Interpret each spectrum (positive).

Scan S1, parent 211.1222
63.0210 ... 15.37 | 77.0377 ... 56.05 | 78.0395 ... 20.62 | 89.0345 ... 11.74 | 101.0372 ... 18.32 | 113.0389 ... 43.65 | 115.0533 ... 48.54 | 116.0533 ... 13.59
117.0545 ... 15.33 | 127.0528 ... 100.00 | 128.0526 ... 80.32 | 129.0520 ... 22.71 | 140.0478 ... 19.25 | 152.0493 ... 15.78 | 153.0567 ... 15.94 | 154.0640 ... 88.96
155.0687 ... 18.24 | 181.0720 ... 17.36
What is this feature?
C14H15N2+; most likely C14H14N2 as [M+H]+. No structure assigned. Confidence 0.95. RT 1.4 min.
Assigned peaks: 77.0377 C6H5+ loss of C8H10N2; 101.0372 C8H5+ loss of C6H10N2; 113.0389 C9H5+ loss of C5H10N2; 115.0533 C9H7+ loss of C5H8N2; 127.0528 C10H7+ loss of C4H8N2; 140.0478 C10H6N+ loss of C4H9N; 152.0493 C11H6N+ loss of C3H9N; 154.0640 C11H8N+ loss of C3H7N
Candidates for C14H14N2 [M+H]+, with the chance of each: 0.41 1-propyl-9H-pyrido[3,4-b]indole, CCCc1nccc2c1[nH]c1ccccc12; 0.59 not listed

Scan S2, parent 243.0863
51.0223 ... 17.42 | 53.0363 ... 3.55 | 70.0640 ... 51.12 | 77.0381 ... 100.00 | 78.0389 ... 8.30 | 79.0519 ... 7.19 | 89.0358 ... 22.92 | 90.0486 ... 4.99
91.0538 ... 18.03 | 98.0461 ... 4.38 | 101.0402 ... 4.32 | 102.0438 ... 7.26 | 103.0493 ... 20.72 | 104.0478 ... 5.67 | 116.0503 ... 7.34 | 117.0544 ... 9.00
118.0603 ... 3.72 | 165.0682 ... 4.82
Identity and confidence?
[M+H]+ of C12H10N4O2: lumichrome, Cc1cc2nc3[nH]c(=O)[nH]c(=O)c3nc2cc1C. Confidence 0.95. RT 1.4 min.
Assigned peaks: 51.0223 C4H3+ loss of C8H8N4O2; 77.0381 C6H5+ phenyl; 89.0358 C2H5N2O2+ loss of C10H6N2; 91.0538 C7H7+ loss of C5H4N4O2; 104.0478 C7H6N+ loss of C5H5N3O2; 116.0503 C8H6N+ loss of C4H5N3O2
Candidates for C12H10N4O2 [M+H]+, with the chance of each: 0.95 lumichrome, Cc1cc2nc3[nH]c(=O)[nH]c(=O)c3nc2cc1C; 0.05 not listed

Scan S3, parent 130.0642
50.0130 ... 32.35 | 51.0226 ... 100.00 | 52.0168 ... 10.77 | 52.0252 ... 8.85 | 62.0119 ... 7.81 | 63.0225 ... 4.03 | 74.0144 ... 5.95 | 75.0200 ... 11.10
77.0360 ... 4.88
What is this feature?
[M+H]+, C9H7N, c1ccc2ncccc2c1, Quinoline [level 2]. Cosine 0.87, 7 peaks. RT 1.4 min.
Assigned peaks: 51.0226 C4H3+ loss of C5H5N; 63.0225 C5H3+ loss of C4H5N

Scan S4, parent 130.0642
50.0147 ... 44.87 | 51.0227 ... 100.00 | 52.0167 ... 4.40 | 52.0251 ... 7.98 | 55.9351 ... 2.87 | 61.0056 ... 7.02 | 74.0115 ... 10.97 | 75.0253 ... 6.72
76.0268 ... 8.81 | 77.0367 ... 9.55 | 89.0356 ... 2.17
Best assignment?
Level 2: Quinoline | C9H7N | [M+H]+ | c1ccc2ncccc2c1. Class: Organoheterocyclic compounds > Quinolines and derivatives. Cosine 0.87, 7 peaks. RT 1.4 min.
Assigned peaks: 51.0227 C4H3+ loss of C5H5N

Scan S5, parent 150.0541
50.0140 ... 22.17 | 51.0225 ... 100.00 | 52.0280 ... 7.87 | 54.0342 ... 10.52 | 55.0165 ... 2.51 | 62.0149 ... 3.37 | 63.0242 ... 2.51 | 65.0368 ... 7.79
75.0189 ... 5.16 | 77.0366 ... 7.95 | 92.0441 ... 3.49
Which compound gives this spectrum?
Ion formula C8H8NO2+; adduct and structure open. Confidence 1.00. RT 1.4 min.
Assigned peaks: 51.0225 C4H3+ loss of C4H5NO2; 54.0342 C3H4N+ loss of C5H4O2; 65.0368 C5H5+ loss of C3H3NO2

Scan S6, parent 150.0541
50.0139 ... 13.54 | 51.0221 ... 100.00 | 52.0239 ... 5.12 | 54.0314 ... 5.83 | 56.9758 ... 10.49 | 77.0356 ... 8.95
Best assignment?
Ion formula C8H8NO2+; adduct and structure open. Confidence 1.00. RT 1.5 min.
Assigned peaks: 51.0221 C4H3+ loss of C4H5NO2

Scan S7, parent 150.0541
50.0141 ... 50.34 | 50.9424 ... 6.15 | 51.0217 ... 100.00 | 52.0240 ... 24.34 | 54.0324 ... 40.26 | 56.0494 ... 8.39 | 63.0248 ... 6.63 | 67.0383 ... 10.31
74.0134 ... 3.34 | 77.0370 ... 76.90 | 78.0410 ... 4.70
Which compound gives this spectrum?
Ion formula C8H8NO2+; adduct and structure open. Confidence 1.00. RT 1.5 min.
Assigned peaks: 51.0217 C4H3+ loss of C4H5NO2; 54.0324 C3H4N+ loss of C5H4O2; 77.0370 C6H5+ loss of C2H3NO2

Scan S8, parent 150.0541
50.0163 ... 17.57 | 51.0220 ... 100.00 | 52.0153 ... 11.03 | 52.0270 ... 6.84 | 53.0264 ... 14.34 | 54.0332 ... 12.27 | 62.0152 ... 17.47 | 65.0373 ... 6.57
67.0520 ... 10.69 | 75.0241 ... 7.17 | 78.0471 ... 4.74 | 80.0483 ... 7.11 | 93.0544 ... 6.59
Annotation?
Ion formula C8H8NO2+; adduct and structure open. Confidence 1.00. RT 1.5 min.
Assigned peaks: 51.0220 C4H3+ loss of C4H5NO2; 54.0332 C3H4N+ loss of C5H4O2; 65.0373 C5H5+ loss of C3H3NO2; 80.0483 C5H6N+ loss of C3H2O2

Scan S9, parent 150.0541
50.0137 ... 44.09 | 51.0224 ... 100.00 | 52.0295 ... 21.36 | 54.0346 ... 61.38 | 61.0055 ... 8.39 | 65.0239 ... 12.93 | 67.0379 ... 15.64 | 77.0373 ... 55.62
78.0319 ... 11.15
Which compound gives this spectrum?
Ion formula C8H8NO2+; adduct and structure open. Confidence 0.97. RT 1.5 min.
Assigned peaks: 51.0224 C4H3+ loss of C4H5NO2; 54.0346 C3H4N+ loss of C5H4O2; 77.0373 C6H5+ loss of C2H3NO2; 78.0319 C5H4N+ loss of C3H4O2

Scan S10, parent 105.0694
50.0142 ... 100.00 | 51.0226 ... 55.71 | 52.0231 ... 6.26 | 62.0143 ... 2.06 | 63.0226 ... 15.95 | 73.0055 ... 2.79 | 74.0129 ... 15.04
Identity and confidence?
Ion formula C8H9+; adduct and structure open. Confidence 1.00. RT 1.5 min.
Assigned peaks: 51.0226 C4H3+ loss of C4H6; 63.0226 C5H3+ loss of C3H6

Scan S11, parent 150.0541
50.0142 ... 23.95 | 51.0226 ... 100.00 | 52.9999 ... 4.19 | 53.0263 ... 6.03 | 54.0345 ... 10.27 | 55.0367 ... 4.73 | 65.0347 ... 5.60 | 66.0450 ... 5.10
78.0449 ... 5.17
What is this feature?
Ion formula C8H8NO2+; adduct and structure open. Confidence 1.00. RT 1.5 min.
Assigned peaks: 51.0226 C4H3+ loss of C4H5NO2; 54.0345 C3H4N+ loss of C5H4O2

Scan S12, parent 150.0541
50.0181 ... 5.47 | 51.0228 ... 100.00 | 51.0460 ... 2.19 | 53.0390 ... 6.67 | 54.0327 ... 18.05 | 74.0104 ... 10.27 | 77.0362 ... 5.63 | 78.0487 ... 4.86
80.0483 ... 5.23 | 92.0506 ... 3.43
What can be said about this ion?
Ion formula C8H8NO2+; adduct and structure open. Confidence 1.00. RT 1.5 min.
Assigned peaks: 51.0228 C4H3+ loss of C4H5NO2; 53.0390 C4H5+ loss of C4H3NO2; 54.0327 C3H4N+ loss of C5H4O2; 80.0483 C5H6N+ loss of C3H2O2

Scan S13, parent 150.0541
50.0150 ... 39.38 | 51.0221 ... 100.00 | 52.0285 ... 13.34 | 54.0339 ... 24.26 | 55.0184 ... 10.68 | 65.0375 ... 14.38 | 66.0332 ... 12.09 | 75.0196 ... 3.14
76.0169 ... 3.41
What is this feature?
Ion formula C8H8NO2+; adduct and structure open. Confidence 1.00. RT 1.5 min.
Assigned peaks: 51.0221 C4H3+ loss of C4H5NO2; 54.0339 C3H4N+ loss of C5H4O2; 55.0184 C3H3O+ loss of C5H5NO; 65.0375 C5H5+ loss of C3H3NO2; 66.0332 C4H4N+ loss of C4H4O2

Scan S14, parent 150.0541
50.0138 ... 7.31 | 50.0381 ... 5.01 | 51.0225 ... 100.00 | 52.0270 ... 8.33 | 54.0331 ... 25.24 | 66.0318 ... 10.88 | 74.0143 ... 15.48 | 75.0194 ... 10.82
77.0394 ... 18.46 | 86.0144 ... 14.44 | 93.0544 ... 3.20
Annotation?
Ion formula C8H8NO2+; adduct and structure open. Confidence 1.00. RT 1.5 min.
Assigned peaks: 51.0225 C4H3+ loss of C4H5NO2; 54.0331 C3H4N+ loss of C5H4O2; 77.0394 C6H5+ loss of C2H3NO2

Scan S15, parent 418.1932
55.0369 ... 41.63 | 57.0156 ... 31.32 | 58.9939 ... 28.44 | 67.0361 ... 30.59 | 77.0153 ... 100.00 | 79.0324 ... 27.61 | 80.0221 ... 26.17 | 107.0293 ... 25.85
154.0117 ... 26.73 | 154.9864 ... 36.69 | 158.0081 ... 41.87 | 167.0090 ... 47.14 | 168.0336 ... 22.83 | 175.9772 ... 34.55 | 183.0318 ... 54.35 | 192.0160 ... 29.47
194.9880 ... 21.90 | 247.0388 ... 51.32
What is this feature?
Not annotated. RT 1.6 min.

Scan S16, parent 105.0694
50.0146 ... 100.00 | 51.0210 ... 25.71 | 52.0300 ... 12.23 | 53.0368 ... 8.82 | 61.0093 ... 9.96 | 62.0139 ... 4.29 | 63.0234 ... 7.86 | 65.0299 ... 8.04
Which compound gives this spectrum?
Ion formula C8H9+; adduct and structure open. Confidence 1.00. RT 1.6 min.
Assigned peaks: 53.0368 C4H5+ loss of C4H4; 63.0234 C5H3+ loss of C3H6

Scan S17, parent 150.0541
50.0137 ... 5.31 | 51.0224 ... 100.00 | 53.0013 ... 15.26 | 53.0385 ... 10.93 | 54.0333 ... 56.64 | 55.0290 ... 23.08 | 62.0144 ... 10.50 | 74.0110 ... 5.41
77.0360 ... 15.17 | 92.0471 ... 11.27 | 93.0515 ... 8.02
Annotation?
Ion formula C8H8NO2+; adduct and structure open. Confidence 1.00. RT 1.6 min.
Assigned peaks: 51.0224 C4H3+ loss of C4H5NO2; 53.0013 C3HO+ loss of C5H7NO; 53.0385 C4H5+ loss of C4H3NO2; 54.0333 C3H4N+ loss of C5H4O2

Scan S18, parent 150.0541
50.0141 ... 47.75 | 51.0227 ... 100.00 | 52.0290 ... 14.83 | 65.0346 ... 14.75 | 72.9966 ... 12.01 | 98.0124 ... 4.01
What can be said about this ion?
Ion formula C8H8NO2+; adduct and structure open. Confidence 0.99. RT 1.7 min.
Assigned peaks: 51.0227 C4H3+ loss of C4H5NO2

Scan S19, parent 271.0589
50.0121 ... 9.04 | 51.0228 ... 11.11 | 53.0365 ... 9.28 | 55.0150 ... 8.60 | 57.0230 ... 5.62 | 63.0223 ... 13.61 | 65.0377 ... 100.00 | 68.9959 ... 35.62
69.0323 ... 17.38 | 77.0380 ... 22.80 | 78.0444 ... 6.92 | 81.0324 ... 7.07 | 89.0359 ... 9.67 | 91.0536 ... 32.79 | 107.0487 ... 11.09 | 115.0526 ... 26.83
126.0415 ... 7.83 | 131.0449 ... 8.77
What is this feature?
Ion formula C15H11O5+; adduct and structure open. Confidence 1.00. RT 1.7 min.
Assigned peaks: 51.0228 C4H3+; 63.0223 C5H3+; 65.0377 C5H5+; 68.9959 C3HO2+; 69.0323 C4H5O+; 77.0380 C6H5+ loss of C9H6O5; 81.0324 C5H5O+ loss of C10H6O4; 91.0536 C7H7+ loss of C8H4O5; 107.0487 C7H7O+ loss of C8H4O4; 115.0526 C9H7+ loss of C6H4O5

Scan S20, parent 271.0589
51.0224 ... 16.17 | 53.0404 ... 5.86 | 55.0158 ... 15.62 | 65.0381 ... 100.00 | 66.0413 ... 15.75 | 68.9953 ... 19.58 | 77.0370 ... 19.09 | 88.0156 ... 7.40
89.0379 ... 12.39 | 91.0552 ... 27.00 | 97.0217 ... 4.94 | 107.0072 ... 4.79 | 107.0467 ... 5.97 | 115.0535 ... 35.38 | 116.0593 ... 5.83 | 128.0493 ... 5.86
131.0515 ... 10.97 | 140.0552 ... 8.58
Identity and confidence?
Ion formula C15H11O5+; adduct and structure open. Confidence 1.00. RT 1.7 min.
Assigned peaks: 51.0224 C4H3+; 65.0381 C5H5+; 68.9953 C3HO2+; 77.0370 C6H5+ loss of C9H6O5; 89.0379 C7H5+ loss of C8H6O5; 91.0552 C7H7+ loss of C8H4O5; 115.0535 C9H7+ loss of C6H4O5

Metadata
Species: Antarctic bacteria
Acquired on: Agilent QTOF
Medium: IMA
Dataset: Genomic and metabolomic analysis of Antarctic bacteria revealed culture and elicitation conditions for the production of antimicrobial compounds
